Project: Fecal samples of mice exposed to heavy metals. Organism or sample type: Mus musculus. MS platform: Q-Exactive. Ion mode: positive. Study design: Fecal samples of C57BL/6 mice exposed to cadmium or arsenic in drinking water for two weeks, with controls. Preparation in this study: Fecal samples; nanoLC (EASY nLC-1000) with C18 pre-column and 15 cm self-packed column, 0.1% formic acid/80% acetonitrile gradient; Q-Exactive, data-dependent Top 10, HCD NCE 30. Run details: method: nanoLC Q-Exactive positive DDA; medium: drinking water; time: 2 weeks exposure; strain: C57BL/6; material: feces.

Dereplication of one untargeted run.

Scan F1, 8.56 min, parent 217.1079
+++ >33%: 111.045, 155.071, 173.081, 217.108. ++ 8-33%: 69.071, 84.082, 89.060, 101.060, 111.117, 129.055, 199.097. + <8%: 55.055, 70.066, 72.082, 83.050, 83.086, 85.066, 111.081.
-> Precursor ion composition C10H17O5+; no structure assigned.
Annotated peaks: 217.108 C10H17O5+ (precursor); 199.097 C10H15O4+ (H2O lost); 173.081 C8H13O4+ (C2H4O lost); 155.071 C8H11O3+ (C2H6O2 lost); 129.055 C6H9O3+ (C4H8O2 lost); 111.117 C8H15+ (C2H2O5 lost); 111.045 C6H7O2+ (C4H10O3 lost); 101.060 C5H9O2+ (C5H8O3 lost); 89.060 C4H9O2+ (C6H8O3 lost); 83.050 C5H7O+ (C5H10O4 lost); 69.071 C5H9+ (C5H8O5 lost); 55.055 C4H7+ (C6H10O5 lost)

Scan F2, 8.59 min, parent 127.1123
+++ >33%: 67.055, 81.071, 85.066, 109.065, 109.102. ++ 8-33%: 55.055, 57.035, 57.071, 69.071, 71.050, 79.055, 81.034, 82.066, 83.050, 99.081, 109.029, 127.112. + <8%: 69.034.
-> The ion is C8H15O+.
Annotated peaks: 127.112 C8H15O+ (precursor); 109.102 C8H13+ (H2O lost); 99.081 C6H11O+ (C2H4 lost); 85.066 C5H9O+ (C3H6 lost); 83.050 C5H7O+ (C3H8 lost); 81.071 C6H9+ (C2H6O lost); 79.055 C6H7+ (C2H8O lost); 71.050 C4H7O+ (C4H8 lost); 69.071 C5H9+ (C3H6O lost); 69.034 C4H5O+ (C4H10 lost); 67.055 C5H7+ (C3H8O lost); 57.071 C4H9+ (C4H6O lost); 57.035 C3H5O+ (C5H10 lost); 55.055 C4H7+ (C4H8O lost)

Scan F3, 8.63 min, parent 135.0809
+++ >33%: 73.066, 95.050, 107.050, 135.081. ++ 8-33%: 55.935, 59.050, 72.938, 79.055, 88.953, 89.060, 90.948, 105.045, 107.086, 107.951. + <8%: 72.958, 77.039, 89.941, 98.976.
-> The ion is C9H11O+.
Annotated peaks: 135.081 C9H11O+ (precursor); 107.086 C8H11+ (CO lost); 107.050 C7H7O+ (C2H4 lost); 95.050 C6H7O+ (C3H4 lost); 79.055 C6H7+ (C3H4O lost); 77.039 C6H5+ (C3H6O lost); 59.050 C3H7O+ (C6H4 lost)

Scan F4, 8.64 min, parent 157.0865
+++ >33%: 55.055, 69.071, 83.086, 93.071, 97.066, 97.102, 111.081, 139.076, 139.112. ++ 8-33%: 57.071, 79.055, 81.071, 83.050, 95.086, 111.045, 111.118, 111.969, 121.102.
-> The ion is C8H13O3+.
Annotated peaks: 139.076 C8H11O2+ (H2O lost); 111.081 C7H11O+ (CH2O2 lost); 111.045 C6H7O2+ (C2H6O lost); 97.066 C6H9O+ (C2H4O2 lost); 95.086 C7H11+ (CH2O3 lost); 93.071 C7H9+ (CH2O2 + H2O lost); 83.086 C6H11+ (C2H2O3 lost); 83.050 C5H7O+ (C3H6O2 lost); 81.071 C6H9+ (C2H4O3 lost); 79.055 C6H7+ (C2H6O3 lost); 69.071 C5H9+ (C3H4O3 lost); 57.071 C4H9+ (C4H4O3 lost); 55.055 C4H7+ (C4H6O3 lost)

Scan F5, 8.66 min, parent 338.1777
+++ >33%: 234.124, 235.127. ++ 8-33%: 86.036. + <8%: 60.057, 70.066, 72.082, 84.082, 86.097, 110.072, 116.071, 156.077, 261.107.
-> Unknown.

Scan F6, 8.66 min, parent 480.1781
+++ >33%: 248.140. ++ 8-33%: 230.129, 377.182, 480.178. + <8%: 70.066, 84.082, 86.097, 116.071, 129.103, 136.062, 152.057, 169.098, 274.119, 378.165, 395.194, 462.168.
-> Unknown.

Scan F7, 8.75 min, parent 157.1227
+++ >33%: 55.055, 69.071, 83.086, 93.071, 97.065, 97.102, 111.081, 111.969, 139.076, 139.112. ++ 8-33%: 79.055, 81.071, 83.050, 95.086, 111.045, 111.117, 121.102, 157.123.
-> Ion C9H17O2+, likely [M+H]+ of C9H16O2; structure open.
Annotated peaks: 157.123 C9H17O2+ (precursor); 139.112 C9H15O+ (H2O lost); 121.102 C9H13+ (2 H2O lost); 111.117 C8H15+ (CH2O2 lost); 111.081 C7H11O+ (C2H6O lost); 97.102 C7H13+ (C2H4O2 lost); 97.065 C6H9O+ (C3H8O lost); 95.086 C7H11+ (C2H6O2 lost); 93.071 C7H9+ (C2H8O2 lost); 83.086 C6H11+ (C3H6O2 lost); 83.050 C5H7O+ (C4H10O lost); 81.071 C6H9+ (C3H8O2 lost); 79.055 C6H7+ (C3H10O2 lost); 69.071 C5H9+ (C4H8O2 lost); 55.055 C4H7+ (C5H10O2 lost)

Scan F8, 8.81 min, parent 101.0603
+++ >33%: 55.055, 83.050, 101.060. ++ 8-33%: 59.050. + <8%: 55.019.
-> Ion C5H9O2+, likely [M+H]+ of C5H8O2; structure open. Class: Lactones.
Annotated peaks: 101.060 C5H9O2+ (precursor); 83.050 C5H7O+ (H2O lost); 59.050 C3H7O+ (C2H2O lost); 55.055 C4H7+ (CH2O2 lost)
Ranked candidates for C5H8O2 [M+H]+: 5-valerolactone, O=C1CCCCO1 (0.24); pent-2-enoic acid, CCC=CC(=O)O (0.09); 4-ethyloxetan-2-one, CCC1CC(=O)O1 (0.05); other (0.62)

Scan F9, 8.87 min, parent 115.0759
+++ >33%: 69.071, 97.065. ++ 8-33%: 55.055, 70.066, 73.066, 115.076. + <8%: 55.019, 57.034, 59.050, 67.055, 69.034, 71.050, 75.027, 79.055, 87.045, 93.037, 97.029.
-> Ion C6H11O2+, likely [M+H]+ of C6H10O2; structure open. Class: Lactones.
Annotated peaks: 115.076 C6H11O2+ (precursor); 97.065 C6H9O+ (H2O lost); 79.055 C6H7+ (2 H2O lost); 73.066 C4H9O+ (C2H2O lost); 69.071 C5H9+ (CH2O2 lost); 59.050 C3H7O+ (C3H4O lost); 55.055 C4H7+ (C2H4O2 lost)

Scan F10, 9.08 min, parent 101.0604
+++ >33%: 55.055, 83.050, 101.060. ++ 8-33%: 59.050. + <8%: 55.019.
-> Ion C5H9O2+, likely [M+H]+ of C5H8O2; structure open. Class: Lactones.
Annotated peaks: 101.060 C5H9O2+ (precursor); 83.050 C5H7O+ (H2O lost); 59.050 C3H7O+ (C2H2O lost); 55.055 C4H7+ (CH2O2 lost)
Ranked candidates for C5H8O2 [M+H]+: 5-valerolactone, O=C1CCCCO1 (0.24); pent-2-enoic acid, CCC=CC(=O)O (0.09); 4-ethyloxetan-2-one, CCC1CC(=O)O1 (0.05); other (0.62)

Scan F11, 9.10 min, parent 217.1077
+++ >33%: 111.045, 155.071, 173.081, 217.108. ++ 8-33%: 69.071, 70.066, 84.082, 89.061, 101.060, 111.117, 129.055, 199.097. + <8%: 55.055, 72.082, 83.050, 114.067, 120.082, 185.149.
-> C10H17O5+ fits the precursor and fragments; [M+H]+ of C10H16O5. Structure not assigned.
Annotated peaks: 217.108 C10H17O5+ (precursor); 199.097 C10H15O4+ (H2O lost); 173.081 C8H13O4+ (C2H4O lost); 155.071 C8H11O3+ (C2H6O2 lost); 129.055 C6H9O3+ (C4H8O2 lost); 111.117 C8H15+ (C2H2O5 lost); 111.045 C6H7O2+ (C4H10O3 lost); 101.060 C5H9O2+ (C5H8O3 lost); 89.061 C4H9O2+ (C6H8O3 lost); 83.050 C5H7O+ (C5H10O4 lost); 69.071 C5H9+ (C5H8O5 lost); 55.055 C4H7+ (C6H10O5 lost)

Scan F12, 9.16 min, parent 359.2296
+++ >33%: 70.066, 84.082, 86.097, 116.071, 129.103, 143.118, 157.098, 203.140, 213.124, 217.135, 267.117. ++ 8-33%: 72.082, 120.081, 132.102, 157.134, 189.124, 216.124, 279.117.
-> Ion C16H31N4O5+, likely [M+H]+ of C16H30N4O5; structure open. Class: Polypeptides.
Annotated peaks: 217.135 C13H17N2O+ (C3H14N2O4 lost); 216.124 C10H18NO4+ (C6H13N3O lost); 213.124 C10H17N2O3+ (C6H14N2O2 lost); 203.140 C9H19N2O3+ (C7H12N2O2 lost); 189.124 C8H17N2O3+ (C8H14N2O2 lost); 157.134 C8H17N2O+; 157.098 C7H13N2O2+; 143.118 C7H15N2O+; 132.102 C6H14NO2+; 129.103 C6H13N2O+; 120.081 C8H10N+; 116.071 C5H10NO2+; 86.097 C5H12N+; 84.082 C5H10N+; 72.082 C4H10N+; 70.066 C4H8N+
Ranked candidates for C16H30N4O5 [M+H]+: CCC(C)C(NC(=O)C(C)NC(=O)C(NC(=O)CN)C(C)C)C(=O)O (in silico) (0.13); other (0.87)

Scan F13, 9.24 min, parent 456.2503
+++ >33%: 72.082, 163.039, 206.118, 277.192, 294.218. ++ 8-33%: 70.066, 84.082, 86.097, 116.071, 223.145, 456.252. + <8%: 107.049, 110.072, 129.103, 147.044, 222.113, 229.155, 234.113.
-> Ion C25H34N3O5+, likely [M+H]+ of C25H33N3O5; structure open.
Annotated peaks: 456.252 C25H34N3O5+ (precursor); 294.218 C16H28N3O2+ (C9H6O3 lost); 277.192 C16H25N2O2+ (C9H9NO3 lost); 234.113 C13H16NO3+; 229.155 C11H21N2O3+; 223.145 C12H19N2O2+; 222.113 C12H16NO3+; 206.118 C12H16NO2+; 163.039 C9H7O3+; 147.044 C9H7O2+; 129.103 C6H13N2O+; 116.071 C5H10NO2+; 110.072 C5H8N3+; 86.097 C5H12N+; 84.082 C5H10N+; 72.082 C4H10N+; 70.066 C4H8N+
Ranked candidates for C25H33N3O5 [M+H]+: NCCCCN(CCCNC(=O)CCc1ccc(O)cc1)C(=O)C=Cc1ccc(O)c(O)c1 (in silico) (0.12); O=C(C=Cc1ccc(O)c(O)c1)NCCCCNCCCNC(=O)CCc1ccc(O)cc1 (in silico) (0.05); other (0.83)

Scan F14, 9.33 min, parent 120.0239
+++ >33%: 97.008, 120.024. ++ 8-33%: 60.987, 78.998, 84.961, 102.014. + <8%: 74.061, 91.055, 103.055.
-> Unknown.

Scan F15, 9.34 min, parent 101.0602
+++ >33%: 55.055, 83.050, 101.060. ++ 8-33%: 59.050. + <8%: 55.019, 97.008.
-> Ion C5H9O2+, likely [M+H]+ of C5H8O2; structure open. Class: Lactones.
Annotated peaks: 101.060 C5H9O2+ (precursor); 83.050 C5H7O+ (H2O lost); 59.050 C3H7O+ (C2H2O lost); 55.055 C4H7+ (CH2O2 lost)
Ranked candidates for C5H8O2 [M+H]+: 5-valerolactone, O=C1CCCCO1 (0.47); pent-2-enoic acid, CCC=CC(=O)O (0.09); 4-ethyloxetan-2-one, CCC1CC(=O)O1 (0.05); other (0.39)

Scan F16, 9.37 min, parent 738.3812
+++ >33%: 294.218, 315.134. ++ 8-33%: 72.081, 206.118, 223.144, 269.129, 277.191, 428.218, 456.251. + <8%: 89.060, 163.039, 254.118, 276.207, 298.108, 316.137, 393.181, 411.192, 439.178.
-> Unassigned.

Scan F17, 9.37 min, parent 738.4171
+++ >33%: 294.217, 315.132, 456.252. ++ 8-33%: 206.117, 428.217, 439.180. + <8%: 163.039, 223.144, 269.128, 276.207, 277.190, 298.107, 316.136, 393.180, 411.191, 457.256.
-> Unassigned.

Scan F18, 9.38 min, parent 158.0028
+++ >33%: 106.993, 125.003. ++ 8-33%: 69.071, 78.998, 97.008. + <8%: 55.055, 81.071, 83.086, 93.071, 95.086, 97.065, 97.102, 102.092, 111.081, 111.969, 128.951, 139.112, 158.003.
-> Not annotated.

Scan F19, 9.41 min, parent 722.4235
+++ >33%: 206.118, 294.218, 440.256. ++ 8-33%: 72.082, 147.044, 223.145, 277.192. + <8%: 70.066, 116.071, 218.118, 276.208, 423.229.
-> Unknown.

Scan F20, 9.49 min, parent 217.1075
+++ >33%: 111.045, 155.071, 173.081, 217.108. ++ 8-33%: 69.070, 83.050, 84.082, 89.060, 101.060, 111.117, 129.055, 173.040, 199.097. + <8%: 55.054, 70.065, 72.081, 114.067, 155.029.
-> Formula C10H16O5 ([M+H]+), rings plus double bonds: 3. No structure assigned.
Annotated peaks: 217.108 C10H17O5+ (precursor); 199.097 C10H15O4+ (H2O lost); 173.081 C8H13O4+ (C2H4O lost); 155.071 C8H11O3+ (C2H6O2 lost); 129.055 C6H9O3+ (C4H8O2 lost); 111.117 C8H15+ (C2H2O5 lost); 111.045 C6H7O2+ (C4H10O3 lost); 101.060 C5H9O2+ (C5H8O3 lost); 89.060 C4H9O2+ (C6H8O3 lost); 83.050 C5H7O+ (C5H10O4 lost); 69.070 C5H9+ (C5H8O5 lost); 55.054 C4H7+ (C6H10O5 lost)

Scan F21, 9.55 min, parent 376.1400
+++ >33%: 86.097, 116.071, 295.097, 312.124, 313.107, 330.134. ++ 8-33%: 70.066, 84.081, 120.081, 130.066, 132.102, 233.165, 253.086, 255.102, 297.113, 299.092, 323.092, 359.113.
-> The ion is C19H22NO7+.
Annotated peaks: 359.113 C19H19O7+ (NH3 lost); 330.134 C18H20NO5+ (CH2O2 lost); 323.092 C19H15O5+ (2 H2O + NH3 lost); 313.107 C18H17O5+ (CH5NO2 lost); 312.124 C18H18NO4+ (CH2O2 + H2O lost); 299.092 C17H15O5+ (C2H7NO2 lost); 297.113 C18H17O4+ (CH5NO3 lost); 295.097 C18H15O4+ (CH7NO3 lost); 255.102 C16H15O3+ (C3H7NO4 lost); 253.086 C16H13O3+ (C3H9NO4 lost); 132.102 C6H14NO2+; 130.066 C9H8N+; 120.081 C8H10N+; 116.071 C5H10NO2+; 86.097 C5H12N+; 84.081 C5H10N+; 70.066 C4H8N+

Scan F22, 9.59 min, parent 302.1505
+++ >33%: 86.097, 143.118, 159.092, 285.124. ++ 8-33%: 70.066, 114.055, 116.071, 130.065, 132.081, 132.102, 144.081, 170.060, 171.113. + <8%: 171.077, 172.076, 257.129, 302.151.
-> The ion is C16H20N3O3+. Class: Carboxylic acids and derivatives.
Annotated peaks: 302.151 C16H20N3O3+ (precursor); 285.124 C16H17N2O3+ (NH3 lost); 257.129 C15H17N2O2+ (CH3NO lost); 172.076 C11H10NO+ (C5H10N2O2 lost); 171.113 C8H15N2O2+ (C8H5NO lost); 171.077 C7H11N2O3+ (C9H9N lost); 170.060 C11H8NO+ (C5H12N2O2 lost); 159.092 C10H11N2+ (C6H9NO3 lost); 144.081 C10H10N+ (C6H10N2O3 lost); 143.118 C7H15N2O+ (C9H5NO2 lost); 132.102 C6H14NO2+ (C10H6N2O lost); 132.081 C9H10N+ (C7H10N2O3 lost); 130.065 C9H8N+ (C7H12N2O3 lost); 116.071 C5H10NO2+ (C11H10N2O lost); 114.055 C5H8NO2+ (C11H12N2O lost); 86.097 C5H12N+; 70.066 C4H8N+

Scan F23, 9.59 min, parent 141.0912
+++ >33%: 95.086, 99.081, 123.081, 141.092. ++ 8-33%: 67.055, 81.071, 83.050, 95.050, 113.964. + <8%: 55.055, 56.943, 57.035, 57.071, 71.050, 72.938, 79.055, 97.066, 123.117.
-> Ion C8H13O2+, likely [M+H]+ of C8H12O2; structure open.
Annotated peaks: 141.092 C8H13O2+ (precursor); 123.081 C8H11O+ (H2O lost); 99.081 C6H11O+ (C2H2O lost); 97.066 C6H9O+ (C2H4O lost); 95.086 C7H11+ (CH2O2 lost); 95.050 C6H7O+ (C2H6O lost); 83.050 C5H7O+ (C3H6O lost); 81.071 C6H9+ (C2H4O2 lost); 79.055 C6H7+ (C2H6O2 lost); 71.050 C4H7O+ (C4H6O lost); 67.055 C5H7+ (C3H6O2 lost); 57.071 C4H9+ (C4H4O2 lost); 57.035 C3H5O+ (C5H8O lost); 55.055 C4H7+ (C4H6O2 lost)

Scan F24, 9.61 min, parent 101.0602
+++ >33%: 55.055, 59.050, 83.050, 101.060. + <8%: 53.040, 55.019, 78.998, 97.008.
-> The ion is C5H9O2+. Class: Lactones. Possibly formed in the source.
Annotated peaks: 101.060 C5H9O2+ (precursor); 83.050 C5H7O+ (H2O lost); 59.050 C3H7O+ (C2H2O lost); 55.055 C4H7+ (CH2O2 lost)

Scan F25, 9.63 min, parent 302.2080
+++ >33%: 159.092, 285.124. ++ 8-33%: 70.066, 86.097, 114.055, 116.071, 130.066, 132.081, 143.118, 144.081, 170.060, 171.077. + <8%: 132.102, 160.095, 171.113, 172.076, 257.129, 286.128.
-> Ion C14H28N3O4+, likely [M+H]+ of C14H27N3O4; structure open.
Annotated peaks: 171.077 C7H11N2O3+ (C7H17NO lost); 159.092 C10H11N2+ (C4H17NO4 lost); 144.081 C10H10N+ (C4H18N2O4 lost); 143.118 C7H15N2O+ (C7H13NO3 lost); 132.081 C9H10N+ (C5H18N2O4 lost); 130.066 C9H8N+ (C5H20N2O4 lost); 116.071 C5H10NO2+ (C9H18N2O2 lost); 114.055 C5H8NO2+ (C9H20N2O2 lost); 86.097 C5H12N+; 70.066 C4H8N+

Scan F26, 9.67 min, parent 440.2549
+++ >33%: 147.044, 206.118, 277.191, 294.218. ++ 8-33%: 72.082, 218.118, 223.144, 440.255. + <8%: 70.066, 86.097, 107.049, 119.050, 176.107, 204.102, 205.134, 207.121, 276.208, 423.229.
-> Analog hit: Dicoumaroyl Spermidine | O=C(C=Cc1ccc(O)cc1)NCCCCNCCCNC(=O)C=Cc1ccc(O)cc1 | [M+H]+ | delta +2.0157 | +H2. Formula C25H33N3O4, [M+H]+. Reads as two more hydrogens (a reduced form). The scaffold is a hypothesis.
Annotated peaks: 440.255 C25H34N3O4+ (precursor); 423.229 C25H31N2O4+ (NH3 lost); 294.218 C16H28N3O2+ (C9H6O2 lost); 277.191 C16H25N2O2+ (C9H9NO2 lost); 276.208 C16H26N3O+ (C9H8O3 lost); 223.144 C12H19N2O2+; 206.118 C12H16NO2+; 205.134 C12H17N2O+; 204.102 C12H14NO2+; 147.044 C9H7O2+; 119.050 C8H7O+; 72.082 C4H10N+

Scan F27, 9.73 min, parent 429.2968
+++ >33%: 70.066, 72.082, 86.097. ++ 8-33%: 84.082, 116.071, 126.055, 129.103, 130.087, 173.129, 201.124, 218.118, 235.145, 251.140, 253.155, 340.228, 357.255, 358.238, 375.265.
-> Ion C22H41N2O6+, likely [M+H]+ of C22H40N2O6; structure open.
Annotated peaks: 375.265 C22H35N2O3+ (3 H2O lost); 358.238 C22H32NO3+ (H9NO3 lost); 357.255 C22H33N2O2+ (H8O4 lost); 340.228 C22H30NO2+ (H11NO4 lost); 253.155 C13H21N2O3+ (C9H20O3 lost); 235.145 C13H19N2O2+ (C9H22O4 lost); 218.118 C13H16NO2+; 201.124 C9H17N2O3+; 173.129 C8H17N2O2+; 130.087 C6H12NO2+; 129.103 C6H13N2O+; 126.055 C6H8NO2+; 116.071 C5H10NO2+; 86.097 C5H12N+; 84.082 C5H10N+; 72.082 C4H10N+; 70.066 C4H8N+

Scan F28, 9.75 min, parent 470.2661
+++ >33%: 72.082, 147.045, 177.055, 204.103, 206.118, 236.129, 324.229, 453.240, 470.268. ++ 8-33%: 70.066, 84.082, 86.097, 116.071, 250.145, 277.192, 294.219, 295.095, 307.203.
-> The ion is C26H36N3O5+.
Annotated peaks: 470.268 C26H36N3O5+ (precursor); 453.240 C26H33N2O5+ (NH3 lost); 324.229 C17H30N3O3+ (C9H6O2 lost); 307.203 C17H27N2O3+ (C9H9NO2 lost); 294.219 C16H28N3O2+ (C10H8O3 lost); 277.192 C16H25N2O2+ (C10H11NO3 lost); 250.145 C14H20NO3+; 236.129 C13H18NO3+; 206.118 C12H16NO2+; 204.103 C12H14NO2+; 177.055 C10H9O3+; 147.045 C9H7O2+; 116.071 C5H10NO2+; 86.097 C5H12N+; 84.082 C5H10N+; 72.082 C4H10N+; 70.066 C4H8N+

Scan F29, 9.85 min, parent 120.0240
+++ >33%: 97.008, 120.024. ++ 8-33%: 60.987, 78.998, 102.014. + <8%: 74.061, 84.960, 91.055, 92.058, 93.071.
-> No annotation.
